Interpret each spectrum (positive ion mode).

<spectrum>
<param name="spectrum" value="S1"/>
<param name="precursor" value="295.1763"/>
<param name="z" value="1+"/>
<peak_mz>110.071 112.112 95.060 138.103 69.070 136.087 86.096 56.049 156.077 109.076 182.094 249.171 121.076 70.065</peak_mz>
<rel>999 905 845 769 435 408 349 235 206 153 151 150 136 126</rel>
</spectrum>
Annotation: C14H23N4O3+; most likely C14H22N4O3 as [M+H]+. No structure assigned. Likely class: Carboxylic acids and derivatives. tR 390 s. Collision energy 50.
Peak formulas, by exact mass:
- 56.049 C3H6N+
- 69.070 C5H9+
- 70.065 C4H8N+
- 86.096 C5H12N+
- 95.060 C5H7N2+
- 109.076 C6H9N2+
- 110.071 C5H8N3+
- 112.112 C7H14N+
- 121.076 C7H9N2+
- 136.087 C7H10N3+
- 138.103 C7H12N3+
- 156.077 C6H10N3O2+
- 182.094 C10H14O3+•
- 249.171 C13H21N4O+ loss of CH2O2

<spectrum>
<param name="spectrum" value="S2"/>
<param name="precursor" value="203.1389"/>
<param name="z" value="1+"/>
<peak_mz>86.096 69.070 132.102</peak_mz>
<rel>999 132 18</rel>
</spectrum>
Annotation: C9H19N2O3+; most likely C9H18N2O3 as [M+H]+. No structure assigned. Likely class: Carboxylic acids and derivatives. tR 389 s. Collision energy 50.
Peak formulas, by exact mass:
- 69.070 C5H9+
- 86.096 C5H12N+
Chance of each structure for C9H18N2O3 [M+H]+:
- 0.24 Ala-Ile, CCC(C)C(NC(=O)C(C)N)C(=O)O
- 0.04 Ala-Leu, CC(C)CC(NC(=O)C(C)N)C(=O)O
- 0.72 other

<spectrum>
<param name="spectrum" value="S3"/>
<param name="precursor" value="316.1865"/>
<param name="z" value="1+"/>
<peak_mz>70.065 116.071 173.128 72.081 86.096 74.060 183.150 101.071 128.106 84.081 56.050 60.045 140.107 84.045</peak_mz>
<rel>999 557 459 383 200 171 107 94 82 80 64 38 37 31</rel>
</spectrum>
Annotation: C14H26N3O5+; most likely C14H25N3O5 as [M+H]+. No structure assigned. Likely class: Carboxylic acids and derivatives. tR 389 s. Collision energy 50.
Peak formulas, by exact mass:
- 56.050 C3H6N+
- 70.065 C4H8N+
- 72.081 C4H10N+
- 74.060 C3H8NO+
- 84.081 C5H10N+
- 86.096 C5H12N+
- 101.071 C4H9N2O+
- 116.071 C5H10NO2+
- 128.106 C7H14NO+
- 173.128 C8H17N2O2+
- 183.150 C10H19N2O+
Chance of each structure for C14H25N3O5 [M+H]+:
- 0.20 Thr-Val-Pro, CC(C)C(NC(=O)C(N)C(C)O)C(=O)N1CCCC1C(=O)O
- 0.80 other

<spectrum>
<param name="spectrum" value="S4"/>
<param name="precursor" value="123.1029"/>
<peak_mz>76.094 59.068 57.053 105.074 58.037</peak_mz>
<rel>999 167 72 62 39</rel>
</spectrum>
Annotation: No annotation. tR 389 s. Collision energy 50.

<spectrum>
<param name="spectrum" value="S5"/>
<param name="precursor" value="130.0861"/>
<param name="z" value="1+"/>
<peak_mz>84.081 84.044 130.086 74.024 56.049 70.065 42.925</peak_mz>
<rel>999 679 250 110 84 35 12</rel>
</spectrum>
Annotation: Composition C6H12NO2+; not identified further. Likely class: Carboxylic acids and derivatives. tR 390 s. Collision energy 50.
Peak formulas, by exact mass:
- 56.049 C3H6N+ loss of C3H6O2
- 74.024 C2H4NO2+ loss of C4H8
- 84.044 C4H6NO+ loss of C2H6O
- 84.081 C5H10N+ loss of CH2O2
- 130.086 C6H12NO2+ (precursor)

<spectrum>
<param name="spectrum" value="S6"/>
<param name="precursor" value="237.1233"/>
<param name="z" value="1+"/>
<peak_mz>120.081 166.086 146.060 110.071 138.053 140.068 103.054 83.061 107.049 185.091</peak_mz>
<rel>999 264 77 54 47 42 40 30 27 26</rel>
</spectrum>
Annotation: C12H17N2O3+; most likely C12H16N2O3 as [M+H]+. No structure assigned. Likely class: Carboxylic acids and derivatives. tR 390 s. Collision energy 50.
Peak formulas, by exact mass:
- 103.054 C8H7+
- 120.081 C8H10N+
- 146.060 C9H8NO+ loss of C3H9NO2
- 166.086 C9H12NO2+ loss of C3H5NO
Chance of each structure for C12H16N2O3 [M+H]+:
- 0.14 2-(ethylcarbamoylamino)-3-phenylpropanoic acid, CCNC(=O)NC(Cc1ccccc1)C(=O)O
- 0.11 Ala-phe, CC(N)C(=O)NC(Cc1ccccc1)C(=O)O
- 0.05 beta-Ala-Phe, NCCC(=O)NC(Cc1ccccc1)C(=O)O
- 0.70 other

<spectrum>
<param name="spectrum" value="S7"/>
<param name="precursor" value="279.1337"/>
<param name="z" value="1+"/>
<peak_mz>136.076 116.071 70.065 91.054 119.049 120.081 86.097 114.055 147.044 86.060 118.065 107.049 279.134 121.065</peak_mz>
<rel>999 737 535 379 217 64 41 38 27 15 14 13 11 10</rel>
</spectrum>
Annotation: [M+H]+, C14H18N2O4, NC(Cc1ccc(O)cc1)C(=O)N1CCCC1C(=O)O, tyrosyl-proline [level 2]. Compound class: Carboxylic acids and derivatives. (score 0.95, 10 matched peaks). tR 389 s. Collision energy 50.
Peak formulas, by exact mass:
- 70.065 C4H8N+ pyrrolinium (proline/pyrrolidine immonium)
- 86.097 C5H12N+
- 91.054 C7H7+ benzyl/tropylium
- 114.055 C5H8NO2+ (*N1CCCC1C(=O)O)
- 116.071 C5H10NO2+ (*N1CCCC1C(=O)O)
- 118.065 C8H8N+
- 119.049 C8H7O+
- 120.081 C8H10N+ phenylalanine immonium
- 121.065 C8H9O+
- 136.076 C8H10NO+ tyrosine immonium
- 147.044 C9H7O2+
- 279.134 C14H19N2O4+ (precursor)

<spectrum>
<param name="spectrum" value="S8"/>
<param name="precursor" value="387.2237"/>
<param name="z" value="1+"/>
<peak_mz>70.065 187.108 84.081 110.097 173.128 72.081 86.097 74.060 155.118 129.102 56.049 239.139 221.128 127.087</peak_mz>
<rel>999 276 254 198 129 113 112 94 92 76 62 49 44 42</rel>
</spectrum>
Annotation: C17H31N4O6+; most likely C17H30N4O6 as [M+H]+. No structure assigned. tR 389 s. Collision energy 50.
Peak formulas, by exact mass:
- 56.049 C3H6N+
- 70.065 C4H8N+
- 72.081 C4H10N+
- 74.060 C3H8NO+
- 84.081 C5H10N+
- 86.097 C5H12N+
- 110.097 C7H12N+
- 127.087 C6H11N2O+
- 129.102 C6H13N2O+
- 155.118 C8H15N2O+
- 173.128 C8H17N2O2+
- 187.108 C8H15N2O3+
- 221.128 C12H17N2O2+
- 239.139 C12H19N2O3+
Chance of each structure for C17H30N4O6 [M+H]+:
- 0.17 CC(NC(=O)C1CCCN1C(=O)C(NC(=O)C(N)C(C)O)C(C)C)C(=O)O (in silico)
- 0.83 other

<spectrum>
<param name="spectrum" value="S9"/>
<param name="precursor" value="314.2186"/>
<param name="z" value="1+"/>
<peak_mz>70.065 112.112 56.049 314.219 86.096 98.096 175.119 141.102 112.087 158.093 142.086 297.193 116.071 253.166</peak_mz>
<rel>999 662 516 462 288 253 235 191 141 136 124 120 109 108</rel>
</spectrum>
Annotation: C14H28N5O3+; most likely C14H27N5O3 as [M+H]+. No structure assigned. Likely class: Carboxylic acids and derivatives. tR 389 s. Collision energy 50.
Peak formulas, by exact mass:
- 56.049 C3H6N+
- 70.065 C4H8N+
- 86.096 C5H12N+
- 98.096 C6H12N+
- 112.087 C5H10N3+
- 112.112 C7H14N+
- 116.071 C5H10NO2+
- 141.102 C7H13N2O+
- 142.086 C7H12NO2+
- 158.093 C6H12N3O2+
- 175.119 C6H15N4O2+
- 253.166 C12H21N4O2+ loss of C2H7NO
- 297.193 C14H25N4O3+ loss of NH3
- 314.219 C14H28N5O3+ (precursor)

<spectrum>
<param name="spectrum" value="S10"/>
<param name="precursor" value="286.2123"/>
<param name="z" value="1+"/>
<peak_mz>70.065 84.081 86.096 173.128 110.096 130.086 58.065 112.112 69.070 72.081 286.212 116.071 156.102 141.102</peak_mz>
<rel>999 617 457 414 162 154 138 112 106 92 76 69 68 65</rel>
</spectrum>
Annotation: Ion formula probably C14H28N3O3+. Likely class: Carboxylic acids and derivatives. tR 389 s. Collision energy 50.
Peak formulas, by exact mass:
- 58.065 C3H8N+
- 69.070 C5H9+
- 70.065 C4H8N+
- 72.081 C4H10N+
- 84.081 C5H10N+
- 86.096 C5H12N+
- 110.096 C7H12N+
- 112.112 C7H14N+
- 116.071 C5H10NO2+
- 130.086 C6H12NO2+
- 141.102 C7H13N2O+
- 156.102 C8H14NO2+
- 173.128 C8H17N2O2+
- 286.212 C14H28N3O3+ (precursor)

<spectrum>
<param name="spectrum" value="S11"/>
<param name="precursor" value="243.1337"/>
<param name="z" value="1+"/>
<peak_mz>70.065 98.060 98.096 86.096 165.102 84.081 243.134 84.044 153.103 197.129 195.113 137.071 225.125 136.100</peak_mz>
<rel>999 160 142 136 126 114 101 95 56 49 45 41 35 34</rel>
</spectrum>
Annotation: C11H19N2O4+; most likely C11H18N2O4 as [M+H]+. No structure assigned. Likely class: Carboxylic acids and derivatives. tR 390 s. Collision energy 50.
Peak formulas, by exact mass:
- 70.065 C4H8N+
- 84.044 C4H6NO+
- 84.081 C5H10N+
- 86.096 C5H12N+
- 98.060 C5H8NO+
- 98.096 C6H12N+
- 137.071 C7H9N2O+
- 153.103 C8H13N2O+ loss of C3H6O3
- 165.102 C9H13N2O+ loss of C2H6O3
- 195.113 C10H15N2O2+ loss of CH4O2
- 197.129 C10H17N2O2+ loss of CH2O2
- 243.134 C11H19N2O4+ (precursor)

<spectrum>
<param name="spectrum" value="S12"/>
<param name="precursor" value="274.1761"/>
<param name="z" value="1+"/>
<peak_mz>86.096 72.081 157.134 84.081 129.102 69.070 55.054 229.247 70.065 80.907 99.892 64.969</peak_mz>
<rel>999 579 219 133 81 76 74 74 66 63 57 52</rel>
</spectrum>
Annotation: C12H24N3O4+; most likely C12H23N3O4 as [M+H]+. No structure assigned. tR 389 s. Collision energy 50.
Peak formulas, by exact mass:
- 55.054 C4H7+
- 69.070 C5H9+
- 70.065 C4H8N+
- 72.081 C4H10N+
- 84.081 C5H10N+
- 86.096 C5H12N+
- 129.102 C6H13N2O+
- 157.134 C8H17N2O+
Chance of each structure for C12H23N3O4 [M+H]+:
- 0.08 Leu-Ala-Ala, CC(C)CC(N)C(=O)NC(C)C(=O)NC(C)C(=O)O
- 0.03 Ala-Ile-Ala, CCC(C)C(NC(=O)C(C)N)C(=O)NC(C)C(=O)O
- 0.89 other

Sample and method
Source: Escherichia coli
Instrument: Thermo Orbitrap Exploris 240
Dose: 4x MIC
Material: culture supernatant
Strain: clinical isolate
Time: 2 h
Study: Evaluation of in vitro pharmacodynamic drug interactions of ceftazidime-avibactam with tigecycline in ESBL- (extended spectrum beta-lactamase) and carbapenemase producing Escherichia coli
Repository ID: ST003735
